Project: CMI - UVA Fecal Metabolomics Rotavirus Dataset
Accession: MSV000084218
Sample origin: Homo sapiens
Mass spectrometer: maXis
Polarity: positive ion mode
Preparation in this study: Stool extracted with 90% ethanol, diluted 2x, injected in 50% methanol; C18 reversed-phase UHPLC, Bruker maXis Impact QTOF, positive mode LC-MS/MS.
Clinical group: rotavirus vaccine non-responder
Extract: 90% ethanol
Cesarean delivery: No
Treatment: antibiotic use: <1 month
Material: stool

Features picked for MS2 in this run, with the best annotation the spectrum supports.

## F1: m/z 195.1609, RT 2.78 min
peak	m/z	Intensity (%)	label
1	82.066	2
2	86.096	1
3	93.059	1
4	94.065	4	C6H8N+
5	95.069	1
6	97.076	5	C5H9N2+ (C5H10N2 lost)
7	106.066	1
8	108.081	2	C7H10N+ (C3H9N3 lost)
9	112.084	1
10	114.102	10	C5H12N3+ (C5H7N lost)
11	119.062	3
12	119.086	1
13	120.064	1
14	120.081	3	C8H10N+ (C2H9N3 lost)
15	121.087	1
16	136.112	30	C9H14N+ (CH5N3 lost)
17	137.047	3
18	137.115	2
19	138.051	1
20	148.112	3
21	153.139	3	C9H17N2+ (CH2N2 lost)
22	161.108	2
23	166.123	1
24	178.134	15	C10H16N3+ (NH3 lost)
25	179.140	1
26	195.161	100	precursor
Annotation: Composition C10H19N4+; not identified further.

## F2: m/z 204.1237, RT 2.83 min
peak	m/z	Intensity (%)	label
1	86.096	57	C5H12N+
2	87.099	4
3	102.055	2
4	118.064	2
5	132.102	16	C6H14NO2+ (C3H4O2 lost)
6	158.118	100	C8H16NO2+ (CH2O2 lost)
7	159.121	6
8	186.115	4
9	204.124	7	precursor
Annotation: Composition C9H18NO4+; not identified further. Class: Carboxylic acids and derivatives.

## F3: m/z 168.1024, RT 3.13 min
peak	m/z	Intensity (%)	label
1	82.065	12	C5H8N+ (C4H6O2 lost)
2	83.069	1
3	83.088	1
4	84.960	1
5	87.044	13	C4H7O2+ (C5H7N lost)
6	88.048	2
7	94.065	3	C6H8N+ (C3H6O2 lost)
8	105.034	1
9	108.081	1
10	120.081	2	C8H10N+ (CH4O2 lost)
11	121.101	1
12	122.099	1
13	132.077	3
14	149.012	1
15	150.047	1
16	150.092	36	C9H12NO+ (H2O lost)
17	151.094	3
18	168.103	100	precursor
Annotation: Ion C9H14NO2+, likely [M+H]+ of C9H13NO2; structure open.

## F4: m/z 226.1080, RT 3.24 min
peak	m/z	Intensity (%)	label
1	80.048	6
2	81.057	6
3	81.066	5
4	82.065	14	C5H8N+
5	93.070	7	C7H9+
6	94.066	10	C6H8N+
7	95.084	6
8	97.064	5
9	105.033	10	C7H5O+
10	107.085	8	C8H11+
11	119.080	6
12	121.063	5
13	134.096	12	C9H12N+ (C2H4O4 lost)
14	135.116	23	C10H15+ (CHNO4 lost)
15	136.113	71	C9H14N+ (C2H2O4 lost)
16	137.115	7
17	145.104	13
18	149.060	37	C9H9O2+ (C2H7NO2 lost)
19	153.089	5
20	162.092	24
21	163.112	33
22	180.103	100	C10H14NO2+ (CH2O2 lost)
23	181.123	17
24	182.118	94	C10H16NO2+ (CO2 lost)
25	183.121	18
26	208.098	16	C11H14NO3+ (H2O lost)
27	209.117	13
28	226.110	6	precursor
Annotation: Ion C11H16NO4+, likely [M+H]+ of C11H15NO4; structure open.

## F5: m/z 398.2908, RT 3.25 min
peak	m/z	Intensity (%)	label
1	79.054	4	C6H7+
2	81.069	7	C6H9+
3	85.028	31	C4H5O2+
4	95.086	6	C7H11+
5	96.089	4
6	107.084	8
7	109.100	6	C8H13+
8	111.082	4
9	119.081	3
10	121.064	3
11	121.102	6
12	123.117	5	C9H15+
13	125.093	4
14	133.105	3
15	135.116	3
16	146.100	3
17	151.114	4
18	171.068	3
19	193.138	3
20	201.162	3
21	211.110	3
22	219.163	3
23	221.157	3
24	243.125	3
25	321.206	5	C19H29O4+ (C3H11NO lost)
26	349.208	3
27	380.280	9	C22H38NO4+ (H2O lost)
28	398.291	100	precursor
Annotation: Composition C22H40NO5+; not identified further.

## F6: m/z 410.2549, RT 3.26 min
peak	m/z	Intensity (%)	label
1	85.028	10	C4H5O2+
2	95.085	1	C7H11+
3	99.044	2	C5H7O2+
4	105.068	3
5	107.088	2
6	109.066	1
7	119.085	2	C9H11+
8	135.080	2	C9H11O+
9	144.103	4	C7H14NO2+
10	163.072	2
11	181.090	2	C13H11N+•
12	185.138	1
13	189.127	2	C13H17O+
14	203.143	2	C14H19O+
15	217.151	2
16	231.138	7	C15H19O2+
17	232.140	2
18	249.150	17
19	250.154	3
20	267.159	1	C15H23O4+
21	307.188	3
22	333.171	3
23	335.183	2
24	351.179	3
25	391.205	1
26	408.210	2
27	408.262	2
28	410.256	100	precursor
Annotation: [M+H]+ of CAR 15:4;O2, C22H35NO6 (rule-based lipid annotation).

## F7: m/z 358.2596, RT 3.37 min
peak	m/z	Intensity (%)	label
1	79.053	2
2	81.069	20	C6H9+
3	82.069	2
4	85.028	8	C4H5O2+
5	93.069	3	C7H9+
6	95.085	26	C7H11+
7	96.088	2
8	99.044	2	C5H7O2+
9	105.032	5
10	137.133	20	C10H17+
11	144.102	2	C7H14NO2+
12	145.048	2
13	153.070	1	C12H9+
14	155.144	17	C10H19O+
15	161.097	2	C11H13O+
16	163.075	20	C10H11O2+
17	164.078	3
18	165.091	2	C10H13O2+
19	175.064	2
20	183.105	2
21	228.148	1
22	299.186	4	C16H27O5+ (C3H9N lost)
23	320.185	2
24	323.187	2
25	339.227	2
26	356.168	2
27	356.241	2
28	358.260	100	precursor
Annotation: Composition C19H36NO5+; not identified further.

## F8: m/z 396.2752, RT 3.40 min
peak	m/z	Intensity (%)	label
1	81.069	2	C6H9+
2	83.084	2
3	85.028	17	C4H5O2+
4	93.070	3	C7H9+
5	95.086	4	C7H11+
6	97.064	3	C6H9O+
7	105.071	2	C8H9+
8	107.086	6	C8H11+
9	119.085	4	C9H11+
10	121.066	2
11	121.100	5	C9H13+
12	133.101	5	C10H13+
13	135.117	3	C10H15+
14	136.119	2
15	144.102	2	C7H14NO2+
16	145.102	3
17	149.059	10	C9H9O2+
18	171.110	2
19	175.114	2
20	175.149	7	C13H19+
21	199.148	3	C15H19+
22	217.158	4	C15H21O+
23	218.163	3
24	235.173	3
25	319.193	5
26	359.244	2
27	394.234	2
28	396.276	100	precursor
Annotation: [M+H]+ of CAR 15:3;O, C22H37NO5 (rule-based lipid annotation).
